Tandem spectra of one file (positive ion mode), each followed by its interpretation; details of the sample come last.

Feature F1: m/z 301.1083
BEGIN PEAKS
• mz 301.1058, rel 100, label C17H17O5+ precursor
• mz 257.0800, rel 48, label C15H13O4+ (loss of C2H4O)
• mz 217.0488, rel 13, label C12H9O4+ (loss of C5H8O)
• mz 197.0594, rel 10, label C13H9O2+ (loss of C4H8O3)
• mz 215.0700, rel 7, label C13H11O3+ (loss of C4H6O2)
• mz 214.0621, rel 6, label C13H10O3+•
• mz 199.0747, rel 5, label C13H11O2+ (loss of C4H6O3)
• mz 239.0691, rel 5, label C15H11O3+ (loss of C2H6O2)
• mz 283.0951, rel 2, label C17H15O4+ (loss of H2O)
• mz 82.9691, rel 1
END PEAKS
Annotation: Ion C17H17O5+; neutral C17H16O5, RDBE 10; structure open. Retention time: 42.1 min.

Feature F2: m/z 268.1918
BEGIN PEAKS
• mz 121.0648, rel 100, label C8H9O+ (loss of C7H17NO2)
• mz 250.1794, rel 100, label C15H24NO2+ (loss of H2O)
• mz 138.0908, rel 86, label C8H12NO+ (loss of C7H14O2)
• mz 232.1689, rel 82, label C15H22NO+ (loss of 2 H2O)
• mz 122.0605, rel 46, label C7H8NO+ (loss of C8H18O2)
• mz 268.1902, rel 43, label C15H26NO3+ precursor
• mz 222.1855, rel 34, label C14H24NO+ (loss of CH2O2)
• mz 131.0490, rel 28, label C9H7O+ (loss of C6H19NO2)
• mz 113.0963, rel 27, label C7H13O+ (loss of C8H13NO2)
• mz 84.0448, rel 25, label C4H6NO+ (loss of C11H20O2)
• mz 94.0655, rel 16, label C6H8N+ (loss of C9H18O3)
• mz 153.1267, rel 16, label C10H17O+ (loss of C5H9NO2)
• mz 233.1540, rel 15, label C15H21O2+ (loss of H2O + NH3)
• mz 166.0853, rel 13, label C9H12NO2+ (loss of C6H14O)
• mz 85.1016, rel 13, label C6H13+ (loss of C9H13NO3)
• mz 95.0862, rel 13, label C7H11+ (loss of C8H15NO3)
• mz 251.1626, rel 13, label C15H23O3+ (loss of NH3)
• mz 110.0602, rel 13, label C6H8NO+ (loss of C9H18O2)
END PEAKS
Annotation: Composition C15H26NO3+; not identified further. Confidence 1.00. Retention time: 42.1 min.

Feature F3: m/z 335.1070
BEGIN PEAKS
• mz 69.0342, rel 100, label C4H5O+
• mz 150.0368, rel 54, label C8H8NS+ (loss of C8H11NO4)
• mz 204.0471, rel 45, label C11H10NOS+ (loss of C5H9NO3)
• mz 221.0736, rel 13, label C11H13N2OS+ (loss of C5H6O3)
• mz 218.0627, rel 13, label C12H12NOS+ (loss of C4H7NO3)
• mz 176.0523, rel 9, label C10H10NS+ (loss of C6H9NO4)
• mz 220.0784, rel 8, label C12H14NOS+ (loss of C4H5NO3)
• mz 203.0631, rel 8, label C11H11N2S+ (loss of C5H8O4)
• mz 152.0523, rel 7, label C8H10NS+ (loss of C8H9NO4)
• mz 188.1064, rel 6, label C12H14NO+ (loss of C4H5NO3S)
• mz 193.0788, rel 5, label C10H13N2S+ (loss of C6H6O4)
• mz 267.0794, rel 4
• mz 188.0372, rel 3
• mz 215.0339, rel 3
• mz 148.0059, rel 3
• mz 190.0683, rel 2
• mz 187.0990, rel 2
• mz 178.0689, rel 2
END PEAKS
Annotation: Composition C16H19N2O4S+; not identified further. Confidence 0.94. Retention time: 42.1 min.

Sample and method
Species: Streptomyces coelicolor
Instrument: Diones UltiMate 3000
Preparation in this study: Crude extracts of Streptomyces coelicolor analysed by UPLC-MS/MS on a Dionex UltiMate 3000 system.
Dataset: Streptomyces data August 2019
Keywords: Streptomyces
Accession: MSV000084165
